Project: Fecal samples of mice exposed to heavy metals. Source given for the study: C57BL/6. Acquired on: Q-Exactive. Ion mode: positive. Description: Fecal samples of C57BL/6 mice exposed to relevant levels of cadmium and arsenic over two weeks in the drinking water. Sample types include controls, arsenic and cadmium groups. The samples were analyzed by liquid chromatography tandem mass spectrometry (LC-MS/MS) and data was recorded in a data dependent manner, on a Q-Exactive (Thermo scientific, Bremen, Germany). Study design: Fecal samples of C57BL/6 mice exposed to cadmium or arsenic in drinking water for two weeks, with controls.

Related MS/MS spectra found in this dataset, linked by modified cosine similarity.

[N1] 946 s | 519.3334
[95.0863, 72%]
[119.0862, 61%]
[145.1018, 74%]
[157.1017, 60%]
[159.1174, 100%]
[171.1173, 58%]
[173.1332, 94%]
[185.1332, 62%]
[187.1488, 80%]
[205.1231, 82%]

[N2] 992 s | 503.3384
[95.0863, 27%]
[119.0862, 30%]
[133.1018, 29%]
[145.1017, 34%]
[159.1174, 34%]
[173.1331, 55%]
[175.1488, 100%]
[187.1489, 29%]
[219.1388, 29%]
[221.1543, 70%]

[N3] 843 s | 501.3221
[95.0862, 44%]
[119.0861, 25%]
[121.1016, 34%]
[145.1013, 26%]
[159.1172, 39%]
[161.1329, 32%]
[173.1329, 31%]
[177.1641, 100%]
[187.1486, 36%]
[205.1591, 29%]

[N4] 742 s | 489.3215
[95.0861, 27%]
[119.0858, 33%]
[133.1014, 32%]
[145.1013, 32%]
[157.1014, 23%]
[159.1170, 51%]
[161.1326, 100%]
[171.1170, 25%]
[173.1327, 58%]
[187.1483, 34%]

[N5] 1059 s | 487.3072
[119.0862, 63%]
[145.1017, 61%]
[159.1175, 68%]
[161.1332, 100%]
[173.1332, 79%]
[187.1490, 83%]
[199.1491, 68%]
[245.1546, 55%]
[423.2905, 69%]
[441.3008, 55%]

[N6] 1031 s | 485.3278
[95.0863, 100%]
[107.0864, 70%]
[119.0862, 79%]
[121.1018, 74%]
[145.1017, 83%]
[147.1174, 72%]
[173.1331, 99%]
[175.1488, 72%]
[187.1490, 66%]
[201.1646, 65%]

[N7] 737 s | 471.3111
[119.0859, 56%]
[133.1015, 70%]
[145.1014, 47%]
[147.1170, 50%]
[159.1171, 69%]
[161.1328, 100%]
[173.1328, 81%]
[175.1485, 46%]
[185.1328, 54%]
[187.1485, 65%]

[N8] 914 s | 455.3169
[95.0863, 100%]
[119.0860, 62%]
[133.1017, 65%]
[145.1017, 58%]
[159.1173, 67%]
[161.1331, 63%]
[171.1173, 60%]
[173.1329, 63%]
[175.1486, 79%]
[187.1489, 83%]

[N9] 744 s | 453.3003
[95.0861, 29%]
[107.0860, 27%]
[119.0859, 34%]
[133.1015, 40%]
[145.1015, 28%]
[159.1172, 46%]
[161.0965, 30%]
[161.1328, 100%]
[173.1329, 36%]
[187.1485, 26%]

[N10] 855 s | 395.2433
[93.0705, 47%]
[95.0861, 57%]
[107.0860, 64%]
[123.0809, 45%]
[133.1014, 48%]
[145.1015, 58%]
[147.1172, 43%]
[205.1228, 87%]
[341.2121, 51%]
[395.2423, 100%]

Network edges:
N2 = N4 +CH2 (14.0169)
N2 = N6 +H2O (18.0106)
N2 = N7 +CH4O (32.0273)
N1 = N4 +CH2O (30.0119)
N4 = N9 +H4O2 (36.0211)
N4 = N5 +H2 (2.0143)
N4 = N10 +C7H10 (94.0782)
N6 = N8 +CH2O (30.0109)
N3 = N6 +O (15.9943)

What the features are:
N2: Formula C30H46O6, ion [M+H]+. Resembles ilexgeninA (CC1CCC2(C(=O)O)CCC3(C)C(=CCC4C5(C)CCC(O)C(C)(C(=O)O)C5CCC43C)C2C1(C)O) but not peak for peak; possibly an isomer.
N4: Fragment formulas: 173.1327 C13H17+, 161.1326 C12H17+, 159.1170 C12H15+. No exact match. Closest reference: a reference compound, CC1CCC2(C(=O)O)CCC3(C)C(=CCC4C5(C)C(O)C(O)C(O)C(C)(C)C5CCC43C)C2C1(C)O ([M+H]+ 505.3524), shifted by -16.0313 (-CH4). Ion C29H45O6+, neutral C29H44O6. Treat the relationship as a lead only.
N6: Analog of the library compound (C=C(C)C1CCC2(C(=O)O)CCC3(C)C(CCC4C5(C)CCC(=O)C(C)(C)C5C(O)CC43C)C12); mass difference +13.9793, +O -H2. So [M+H]+ of C30H44O5. Suggests CH2 oxidized to a carbonyl. The scaffold is a hypothesis.
N7: Fragment formulas: 173.1328 C13H17+, 161.1328 C12H17+, 159.1171 C12H15+, 133.1015 C10H13+. Level 4: C29H43O5+.
N1: Likely formula C30H46O7 ([M+H]+, ion C30H47O7+).
N9: Fragment formulas: 173.1329 C13H17+, 161.1328 C12H17+, 161.0965 C11H13O+, 159.1172 C12H15+, 133.1015 C10H13+, 119.0859 C9H11+. Ion formula C29H41O4+; adduct and structure open.
N5: Ion formula C29H43O6+; adduct and structure open.
N10: Likely formula C22H34O6 ([M+H]+, ion C22H35O6+).
N8: Ion formula C29H43O4+; adduct and structure open.
N3: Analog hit: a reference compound | CC1(C(=O)O)CCC2(C)CCC3(C)C(=C2C1)CC(=O)C1C2(C)CCC(=O)C(C)(C)C2CCC13C | [M+H]+ | delta +31.9898 | +O2. Likely C30H44O6, observed as [M+H]+. The formula is firmer than the structure.
